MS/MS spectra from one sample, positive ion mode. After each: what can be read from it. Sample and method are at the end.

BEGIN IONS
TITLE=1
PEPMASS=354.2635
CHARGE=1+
95.0851 100 C7H11+
81.0688 98 C6H9+
151.1474 87 C11H19+
354.2623 67 precursor
109.0994 32
144.1009 24 C7H14NO2+
85.0278 16 C4H5O2+
152.1504 11
96.0886 10
79.0548 7 C6H7+
295.1917 7
93.0672 5
82.0714 4
67.0536 4
110.1029 4
149.1314 3
END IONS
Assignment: Ion formula C20H36NO4+; adduct and structure open. Likely class: Fatty Acyls. Observed at 323 s.

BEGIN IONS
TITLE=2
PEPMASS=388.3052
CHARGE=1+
388.3053 100 precursor
85.0280 92 C4H5O2+
144.1009 25 C7H14NO2+
145.0484 25 C6H9O4+
311.2237 9
109.0986 7
149.1312 5 C11H17+
209.1858 5
165.1623 5 C12H21+
121.1003 5 C9H13+
162.1134 4
95.0825 4
153.0896 4
183.1731 3
111.1161 3
386.2906 3
END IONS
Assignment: CAR 14:0;O, C21H41NO5, [M+H]+; acylcarnitine by its class-specific fragments. Observed at 334 s.

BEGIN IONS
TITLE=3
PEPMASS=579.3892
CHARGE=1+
417.3357 100 C27H45O3+
381.3146 62 C27H41O+
418.3393 32
399.3258 23 C27H43O2+
382.3186 19
269.1901 17 C19H25O+
177.1261 17 C12H17O+
97.0639 13 C6H9O+
400.3283 7
255.1743 7 C18H23O+
325.2505 6 C23H33O+
363.3029 5
270.1924 5
271.2057 5 C19H27O+
419.3432 4
205.1941 4
203.1817 4
383.3235 3
285.2566 3
215.1427 3
END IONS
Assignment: Likely formula C33H54O8 ([M+H]+, ion C33H55O8+). Observed at 344 s.

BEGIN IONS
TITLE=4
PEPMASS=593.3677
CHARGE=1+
431.3148 100 C27H43O4+
395.2938 60 C27H39O2+
413.3040 30 C27H41O3+
432.3179 24
367.3001 20 C26H39O+
396.2996 16
97.0632 13
269.1912 11
177.1252 10
414.3093 9
377.2818 9
297.2225 7
433.3215 6
378.2877 5
368.3021 5
191.1797 4 C14H23+
97.1010 4 C7H13+
229.1586 4
271.2030 4
317.2483 4
215.1414 4
121.1022 3
257.1947 3
END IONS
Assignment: Likely formula C33H52O9 ([M+H]+, ion C33H53O9+). Observed at 346 s.

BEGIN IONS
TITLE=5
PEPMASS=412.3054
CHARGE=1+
412.3049 100 precursor
191.1784 39 C14H23+
121.1004 39 C9H13+
135.1158 31 C10H15+
85.0274 28 C4H5O2+
109.0997 21
144.1013 17 C7H14NO2+
95.0847 16 C7H11+
93.0690 13 C7H9+
81.0697 12 C6H9+
209.1901 11 C14H25O+
107.0844 11 C8H11+
149.1308 10
123.1164 10 C9H15+
192.1820 6
145.0489 6 C6H9O4+
79.0539 6 C6H7+
111.0807 5 C7H11O+
122.1041 5
67.0538 4 C5H7+
111.1152 4
251.1969 4
83.0850 4 C6H11+
97.1017 4 C7H13+
136.1169 4
97.0634 3
69.0679 3
353.2306 3 C20H33O5+
233.1912 3
145.1019 3
119.0853 3 C9H11+
147.1174 2
110.1049 2
86.0301 2
141.1268 2 C9H17O+
211.2043 2 C14H27O+
END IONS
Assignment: [M+H]+ of CAR 16:2;O, C23H41NO5 (rule-based lipid annotation). Observed at 347 s.

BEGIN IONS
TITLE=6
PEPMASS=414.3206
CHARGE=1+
414.3214 100 precursor
85.0277 79 C4H5O2+
144.1013 40 C7H14NO2+
412.3049 38
145.0490 23 C6H9O4+
121.1013 20 C9H13+
119.0845 16 C9H11+
109.0998 16 C8H13+
191.1775 13
135.1177 12
95.0850 11 C7H11+
81.0686 10 C6H9+
97.0657 7
149.1320 7 C11H17+
86.0317 6
193.1946 5 C14H25+
251.2006 5 C16H27O2+
107.0836 4
126.0181 4 C5H4NO3+
137.1322 4 C10H17+
123.1173 4 C9H15+
146.0543 4
165.1261 3 C11H17O+
79.0537 3 C6H7+
235.2034 3
123.0817 3
313.2081 3
93.0699 3
97.1000 3
137.0966 3
215.1810 3
91.0539 3
217.1971 3
127.1112 3
END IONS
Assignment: [M+H]+ of CAR 16:1;O, C23H43NO5 (rule-based lipid annotation). Only the carbons, unsaturation and extra oxygens of the chain are known. Observed at 350 s.

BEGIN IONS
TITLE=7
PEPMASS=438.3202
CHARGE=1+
438.3221 100 precursor
436.3011 35
144.1000 20
303.1187 19
85.0279 18 C4H5O2+
107.0844 14 C8H11+
215.1744 14
145.0495 13 C6H9O4+
137.1358 11
127.1128 11
109.1027 11
END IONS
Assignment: [M+H]+ of CAR 18:3;O, C25H43NO5 (rule-based lipid annotation). Observed at 351 s.

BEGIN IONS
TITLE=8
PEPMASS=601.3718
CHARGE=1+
165.0900 100 C10H13O2+
601.3722 74 precursor
427.3553 38
151.0739 25 C9H11O2+
205.1228 10
175.0783 10
191.1050 8
428.3610 7
426.3514 6
166.0921 5
177.0905 5 C11H13O2+
293.1000 4
END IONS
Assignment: Likely formula C33H54O8 ([M+Na]+, ion C33H54NaO8+). Likely class: Steroids and steroid derivatives. Another ion of the same compound would help confirm this. Observed at 356 s.

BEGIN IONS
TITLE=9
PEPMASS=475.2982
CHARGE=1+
251.0468 100 C12H12O4P+
307.1097 89 C16H20O4P+
363.1703 81 C20H28O4P+
364.1743 21
308.1096 19
252.0481 14
184.8864 7
419.2351 7 C24H36O4P+
82.9429 6
147.1145 5
253.0513 5
END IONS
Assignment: Likely formula C28H43O4P ([M+H]+, ion C28H44O4P+). Likely class: Organic phosphoric acids and derivatives. Observed at 504 s.
Structure candidates for C28H43O4P [M+H]+, most likely first: 0.30 bis(2,4-ditert-butylphenyl) hydrogen phosphate, CC(C)(C)c1ccc(OP(=O)(O)Oc2ccc(C(C)(C)C)cc2C(C)(C)C)c(C(C)(C)C)c1 | 0.07 bis(2,6-ditert-butylphenyl) hydrogen phosphate, CC(C)(C)c1cccc(C(C)(C)C)c1OP(=O)(O)Oc1c(C(C)(C)C)cccc1C(C)(C)C | 0.04 CC(C)(C)CC(C)(C)c1ccc(OP(=O)(O)Oc2ccc(C(C)(C)CC(C)(C)C)cc2)cc1 | 0.03 bis(3,5-ditert-butylphenyl) hydrogen phosphate, CC(C)(C)c1cc(OP(=O)(O)Oc2cc(C(C)(C)C)cc(C(C)(C)C)c2)cc(C(C)(C)C)c1 | 0.56 not listed

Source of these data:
Organism: Acinonyx jubatus
Acquired on: maXis
Preparation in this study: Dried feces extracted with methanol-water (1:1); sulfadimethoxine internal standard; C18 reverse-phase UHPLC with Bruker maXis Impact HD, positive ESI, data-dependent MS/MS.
Run details: method: C18 positive ESI maXis; health: healthy; treatment: original diet (Special Beef); material: feces
Data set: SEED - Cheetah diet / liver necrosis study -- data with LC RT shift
